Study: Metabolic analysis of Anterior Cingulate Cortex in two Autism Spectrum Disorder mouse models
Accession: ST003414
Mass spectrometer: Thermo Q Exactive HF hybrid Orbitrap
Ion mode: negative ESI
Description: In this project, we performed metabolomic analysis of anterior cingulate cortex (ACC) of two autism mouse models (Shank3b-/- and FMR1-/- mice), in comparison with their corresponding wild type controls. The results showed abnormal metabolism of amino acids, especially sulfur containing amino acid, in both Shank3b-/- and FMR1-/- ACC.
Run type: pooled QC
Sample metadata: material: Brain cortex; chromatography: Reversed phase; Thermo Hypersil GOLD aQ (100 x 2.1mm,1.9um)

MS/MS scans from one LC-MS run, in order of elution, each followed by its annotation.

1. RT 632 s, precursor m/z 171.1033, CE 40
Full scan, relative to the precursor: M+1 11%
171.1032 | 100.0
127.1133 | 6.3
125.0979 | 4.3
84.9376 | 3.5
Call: Ion formula C9H15O3-; adduct and structure open. Confidence 0.99.
Assigned peaks: 125.0979: C8H13O- (CH2O2 lost); 127.1133: C8H15O- (CO2 lost); 171.1032: precursor

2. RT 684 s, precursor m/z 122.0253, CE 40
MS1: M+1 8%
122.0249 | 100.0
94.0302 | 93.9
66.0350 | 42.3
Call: Likely formula C6H5NO2 ([M-H]-, ion C6H4NO2-). Confidence 0.99.
Structure candidates for C6H5NO2 [M-H]-, most likely first: 0.08 1H-pyrrole-2,5-dicarbaldehyde, O=Cc1ccc(C=O)[nH]1; 0.05 1H-pyrrole-2,4-dicarbaldehyde, O=Cc1c[nH]c(C=O)c1; 0.87 not listed
Assigned peaks: 66.0350: C4H4N- (C2O2 lost); 94.0302: C5H4NO- (CO lost); 122.0249: precursor

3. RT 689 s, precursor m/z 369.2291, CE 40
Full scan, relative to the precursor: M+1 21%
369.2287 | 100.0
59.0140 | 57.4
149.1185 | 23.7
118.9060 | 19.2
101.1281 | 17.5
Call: Ion formula C20H33O6-; adduct and structure open. Confidence 0.90.
Structure candidates for C19H32O4 [M+HCOO]-, most likely first: 0.30 1-Acetoxy-2-hydroxy-16-heptadecyn-4-one, C#CCCCCCCCCCCCC(=O)CC(O)COC(C)=O; 0.70 not listed
Assigned peaks: 59.0140: C2H3O2-; 149.1185: C7H17O3-; 369.2287: precursor

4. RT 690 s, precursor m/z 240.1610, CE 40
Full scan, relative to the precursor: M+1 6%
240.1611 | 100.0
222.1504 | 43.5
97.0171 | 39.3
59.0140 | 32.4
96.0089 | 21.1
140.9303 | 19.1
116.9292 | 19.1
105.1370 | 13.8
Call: Likely formula C13H23NO3 ([M-H]-, ion C13H22NO3-). Confidence 0.79.
Assigned peaks: 59.0140: C2H3O2-; 96.0089: C4H2NO2-; 97.0171: C4H3NO2-•; 222.1504: C13H20NO2- (H2O lost); 240.1611: precursor

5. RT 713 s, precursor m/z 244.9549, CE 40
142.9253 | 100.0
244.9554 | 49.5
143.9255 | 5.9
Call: Level 4: C5H6BrF3N2O | [M-H]-.
Assigned peaks: 142.9253: C3BrN2-; 244.9554: precursor

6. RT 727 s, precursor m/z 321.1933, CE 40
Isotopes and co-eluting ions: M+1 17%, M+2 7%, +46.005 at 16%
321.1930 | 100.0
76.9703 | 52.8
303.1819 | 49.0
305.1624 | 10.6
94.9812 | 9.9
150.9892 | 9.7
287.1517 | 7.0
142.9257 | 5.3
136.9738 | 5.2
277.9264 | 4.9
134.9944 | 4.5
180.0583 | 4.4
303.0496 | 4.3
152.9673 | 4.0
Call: Unassigned.

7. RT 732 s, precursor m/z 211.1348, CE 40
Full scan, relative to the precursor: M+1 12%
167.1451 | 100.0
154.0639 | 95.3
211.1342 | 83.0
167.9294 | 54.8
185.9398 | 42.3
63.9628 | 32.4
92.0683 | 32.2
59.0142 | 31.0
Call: Likely formula C12H20O3 ([M-H]-, ion C12H19O3-). Confidence 0.95.
Structure candidates for C12H20O3 [M-H]-, most likely first: 0.08 3,3-dibutyloxolane-2,5-dione, CCCCC1(CCCC)CC(=O)OC1=O; 0.06 3,4-ditert-butyloxolane-2,5-dione, CC(C)(C)C1C(=O)OC(=O)C1C(C)(C)C; 0.05 3,3-bis(2-methylpropyl)oxolane-2,5-dione, CC(C)CC1(CC(C)C)CC(=O)OC1=O; 0.81 not listed
Assigned peaks: 59.0142: C2H3O2-; 154.0639: C8H10O3-•; 167.1451: C11H19O- (CO2 lost); 211.1342: precursor

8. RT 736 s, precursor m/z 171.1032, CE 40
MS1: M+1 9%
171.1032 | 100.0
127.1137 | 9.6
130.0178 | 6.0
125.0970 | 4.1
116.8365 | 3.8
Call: Ion formula C9H15O3-; adduct and structure open. Confidence 0.98.
Assigned peaks: 125.0970: C8H13O- (CH2O2 lost); 127.1137: C8H15O- (CO2 lost); 171.1032: precursor

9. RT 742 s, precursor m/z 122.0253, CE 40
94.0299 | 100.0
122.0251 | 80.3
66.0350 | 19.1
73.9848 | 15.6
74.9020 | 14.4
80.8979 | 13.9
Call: Likely formula C6H5NO2 ([M-H]-, ion C6H4NO2-). Confidence 0.90.
Assigned peaks: 66.0350: C4H4N- (C2O2 lost); 94.0299: C5H4NO- (CO lost); 122.0251: precursor

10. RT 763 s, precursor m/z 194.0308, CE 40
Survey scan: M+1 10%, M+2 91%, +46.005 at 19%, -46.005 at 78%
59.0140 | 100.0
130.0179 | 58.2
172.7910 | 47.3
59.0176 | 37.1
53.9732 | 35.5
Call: Unassigned.

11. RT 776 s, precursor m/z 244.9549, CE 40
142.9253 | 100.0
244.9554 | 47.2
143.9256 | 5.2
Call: Ion C5H5BrF3N2O-; neutral C5H6BrF3N2O, RDBE 2; structure open.
Assigned peaks: 142.9253: C3BrN2-; 244.9554: precursor

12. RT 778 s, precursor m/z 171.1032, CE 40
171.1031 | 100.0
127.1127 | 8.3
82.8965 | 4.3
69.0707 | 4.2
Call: Ion formula C9H15O3-; adduct and structure open. Confidence 0.97.
Assigned peaks: 69.0707: C5H9-; 127.1127: C8H15O- (CO2 lost); 171.1031: precursor

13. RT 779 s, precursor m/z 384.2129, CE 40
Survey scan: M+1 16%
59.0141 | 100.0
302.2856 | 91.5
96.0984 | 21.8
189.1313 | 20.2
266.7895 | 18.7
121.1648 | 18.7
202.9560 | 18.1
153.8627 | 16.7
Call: No confident match or formula.

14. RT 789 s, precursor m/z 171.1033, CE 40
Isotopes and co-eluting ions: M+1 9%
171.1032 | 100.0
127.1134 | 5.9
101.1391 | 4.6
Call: Ion formula C9H15O3-; adduct and structure open. Confidence 0.97.
Assigned peaks: 127.1134: C8H15O- (CO2 lost); 171.1032: precursor

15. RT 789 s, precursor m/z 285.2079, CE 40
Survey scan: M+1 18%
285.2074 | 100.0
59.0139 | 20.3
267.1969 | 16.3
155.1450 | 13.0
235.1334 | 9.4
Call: Ion formula C16H29O4-; adduct and structure open. Confidence 0.99.
Assigned peaks: 59.0139: C2H3O2-; 155.1450: C10H19O-; 267.1969: C16H27O3- (H2O lost); 285.2074: precursor

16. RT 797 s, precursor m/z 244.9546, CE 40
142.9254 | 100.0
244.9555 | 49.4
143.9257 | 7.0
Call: Best formula C5H6BrF3N2O as [M-H]-; not identified further.
Assigned peaks: 142.9254: C3BrN2-; 244.9555: precursor

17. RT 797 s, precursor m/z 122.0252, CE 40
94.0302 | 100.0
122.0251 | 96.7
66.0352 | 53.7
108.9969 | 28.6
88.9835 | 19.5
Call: Likely formula C6H5NO2 ([M-H]-, ion C6H4NO2-). Confidence 0.90.
Assigned peaks: 66.0352: C4H4N- (C2O2 lost); 94.0302: C5H4NO- (CO lost); 122.0251: precursor

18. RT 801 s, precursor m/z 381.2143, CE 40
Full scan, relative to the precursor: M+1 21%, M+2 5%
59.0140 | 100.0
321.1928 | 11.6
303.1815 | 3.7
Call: The ion is best explained as C17H33O9-.
Assigned peaks: 59.0140: C2H3O2-; 321.1928: C15H29O7- (C2H4O2 lost)

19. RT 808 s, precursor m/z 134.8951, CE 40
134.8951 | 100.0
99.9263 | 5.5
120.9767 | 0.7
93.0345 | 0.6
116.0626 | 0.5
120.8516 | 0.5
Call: No confident match or formula.

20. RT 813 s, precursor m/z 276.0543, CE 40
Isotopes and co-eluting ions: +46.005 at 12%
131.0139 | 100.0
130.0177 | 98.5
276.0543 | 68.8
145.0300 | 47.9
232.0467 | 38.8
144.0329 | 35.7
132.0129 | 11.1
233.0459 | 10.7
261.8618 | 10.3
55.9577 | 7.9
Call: No confident match or formula.

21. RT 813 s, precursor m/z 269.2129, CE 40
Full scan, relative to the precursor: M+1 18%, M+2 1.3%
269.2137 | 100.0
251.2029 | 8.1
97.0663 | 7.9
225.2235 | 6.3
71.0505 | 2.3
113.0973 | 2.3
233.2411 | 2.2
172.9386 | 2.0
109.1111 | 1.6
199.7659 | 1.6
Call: Ion formula C16H29O3-; adduct and structure open. Likely class: Fatty Acyls. Confidence 1.00.
Assigned peaks: 71.0505: C4H7O-; 97.0663: C6H9O-; 113.0973: C7H13O-; 225.2235: C15H29O- (CO2 lost); 251.2029: C16H27O2- (H2O lost); 269.2137: precursor

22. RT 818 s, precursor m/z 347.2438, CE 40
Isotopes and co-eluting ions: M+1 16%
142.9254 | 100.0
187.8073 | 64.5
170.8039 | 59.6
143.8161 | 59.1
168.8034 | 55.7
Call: Unassigned.

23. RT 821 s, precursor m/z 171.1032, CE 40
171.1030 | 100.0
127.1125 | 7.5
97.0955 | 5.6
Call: Ion formula C9H15O3-; adduct and structure open. Possibly formed in the source. Confidence 0.98.
Assigned peaks: 127.1125: C8H15O- (CO2 lost); 171.1030: precursor

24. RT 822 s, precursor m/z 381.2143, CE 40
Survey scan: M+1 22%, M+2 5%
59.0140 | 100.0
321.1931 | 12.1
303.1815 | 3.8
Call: Formula only (level 4): ion C17H33O9-; adduct uncertain.
Assigned peaks: 59.0140: C2H3O2-; 321.1931: C15H29O7- (C2H4O2 lost)

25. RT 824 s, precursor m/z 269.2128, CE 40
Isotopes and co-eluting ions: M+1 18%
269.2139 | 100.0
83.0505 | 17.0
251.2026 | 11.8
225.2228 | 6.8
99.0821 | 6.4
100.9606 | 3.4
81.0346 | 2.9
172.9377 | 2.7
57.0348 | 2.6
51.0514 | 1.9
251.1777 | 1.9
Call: Ion formula C16H29O3-; adduct and structure open. Likely class: Fatty Acyls. Confidence 1.00.
Assigned peaks: 57.0348: C3H5O-; 81.0346: C5H5O-; 83.0505: C5H7O-; 99.0821: C6H11O-; 225.2228: C15H29O- (CO2 lost); 251.2026: C16H27O2- (H2O lost); 269.2139: precursor

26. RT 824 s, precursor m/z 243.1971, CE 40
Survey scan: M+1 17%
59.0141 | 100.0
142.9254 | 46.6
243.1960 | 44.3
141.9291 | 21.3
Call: Ion formula C14H27O3-; adduct and structure open. Likely class: Fatty Acyls. Confidence 0.94.
Assigned peaks: 59.0141: C2H3O2-; 243.1960: precursor

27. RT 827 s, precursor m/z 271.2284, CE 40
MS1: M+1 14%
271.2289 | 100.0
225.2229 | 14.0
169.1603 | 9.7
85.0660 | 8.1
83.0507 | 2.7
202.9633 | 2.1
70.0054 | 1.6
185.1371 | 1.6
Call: Ion formula C16H31O3-; adduct and structure open. Likely class: Fatty Acyls. Confidence 1.00.
Assigned peaks: 83.0507: C5H7O-; 85.0660: C5H9O-; 169.1603: C11H21O-; 225.2229: C15H29O- (CH2O2 lost); 271.2289: precursor

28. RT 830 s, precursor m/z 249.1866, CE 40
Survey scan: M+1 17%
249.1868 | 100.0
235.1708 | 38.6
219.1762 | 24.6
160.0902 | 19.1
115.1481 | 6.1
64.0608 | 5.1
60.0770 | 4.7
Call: Likely formula C16H26O2 ([M-H]-, ion C16H25O2-). Likely class: Benzene and substituted derivatives. Confidence 0.98.
Structure candidates for C16H26O2 [M-H]-, most likely first: 0.24 2,6-ditert-butyl-4-(methoxymethyl)phenol, COCc1cc(C(C)(C)C)c(O)c(C(C)(C)C)c1; 0.06 4-(methoxymethyl)-2,6-bis(2-methylpropyl)phenol, COCc1cc(CC(C)C)c(O)c(CC(C)C)c1; 0.06 Cc1cc(C(C)(C)CC(C)(C)C)cc(CO)c1O; 0.04 2,6-di(butan-2-yl)-4-(methoxymethyl)phenol, CCC(C)c1cc(COC)cc(C(C)CC)c1O; 0.60 not listed
Assigned peaks: 160.0902: C11H12O-•; 219.1762: C15H23O- (CH2O lost); 235.1708: C15H23O2- (CH2 lost); 249.1868: precursor

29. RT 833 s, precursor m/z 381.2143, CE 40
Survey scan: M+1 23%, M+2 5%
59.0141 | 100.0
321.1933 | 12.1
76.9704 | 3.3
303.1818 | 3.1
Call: The ion is best explained as C17H33O9-.
Assigned peaks: 59.0141: C2H3O2-; 321.1933: C15H29O7- (C2H4O2 lost)

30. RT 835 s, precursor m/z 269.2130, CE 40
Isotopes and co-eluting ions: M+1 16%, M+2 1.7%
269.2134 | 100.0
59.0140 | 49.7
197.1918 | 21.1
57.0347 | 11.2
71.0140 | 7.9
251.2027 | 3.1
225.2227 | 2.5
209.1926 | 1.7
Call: Ion formula C16H29O3-; adduct and structure open. Likely class: Fatty Acyls. Confidence 1.00.
Assigned peaks: 57.0347: C3H5O-; 59.0140: C2H3O2-; 71.0140: C3H3O2-; 197.1918: C13H25O- (C3H4O2 lost); 225.2227: C15H29O- (CO2 lost); 251.2027: C16H27O2- (H2O lost); 269.2134: precursor

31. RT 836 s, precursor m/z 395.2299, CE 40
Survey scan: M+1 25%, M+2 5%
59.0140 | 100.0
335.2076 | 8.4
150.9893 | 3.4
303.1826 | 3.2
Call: Formula only (level 4): ion C18H35O9-; adduct uncertain.
Assigned peaks: 59.0140: C2H3O2-; 335.2076: C16H31O7- (C2H4O2 lost)

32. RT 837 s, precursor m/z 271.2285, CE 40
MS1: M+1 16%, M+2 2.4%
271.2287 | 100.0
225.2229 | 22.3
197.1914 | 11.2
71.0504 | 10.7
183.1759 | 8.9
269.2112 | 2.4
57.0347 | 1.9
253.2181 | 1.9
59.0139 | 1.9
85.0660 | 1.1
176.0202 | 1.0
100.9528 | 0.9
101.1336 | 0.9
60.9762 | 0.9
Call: Ion formula C16H31O3-; adduct and structure open. Likely class: Fatty Acyls. Confidence 1.00.
Assigned peaks: 57.0347: C3H5O-; 59.0139: C2H3O2-; 71.0504: C4H7O-; 85.0660: C5H9O-; 101.1336: C7H17-; 183.1759: C12H23O- (C4H8O2 lost); 197.1914: C13H25O- (C3H6O2 lost); 225.2229: C15H29O- (CH2O2 lost); 253.2181: C16H29O2- (H2O lost); 271.2287: precursor

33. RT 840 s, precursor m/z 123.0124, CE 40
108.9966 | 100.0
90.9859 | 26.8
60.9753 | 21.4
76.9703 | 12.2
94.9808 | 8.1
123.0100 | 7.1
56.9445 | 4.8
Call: Ion formula probably C3H7O3S-. Confidence 0.63.
Assigned peaks: 60.9753: CHOS- (C2H6O2 lost); 76.9703: CHO2S- (C2H6O lost); 90.9859: C2H3O2S- (CH4O lost); 94.9808: CH3O3S- (C2H4 lost); 108.9966: C2H5O3S- (CH2 lost)
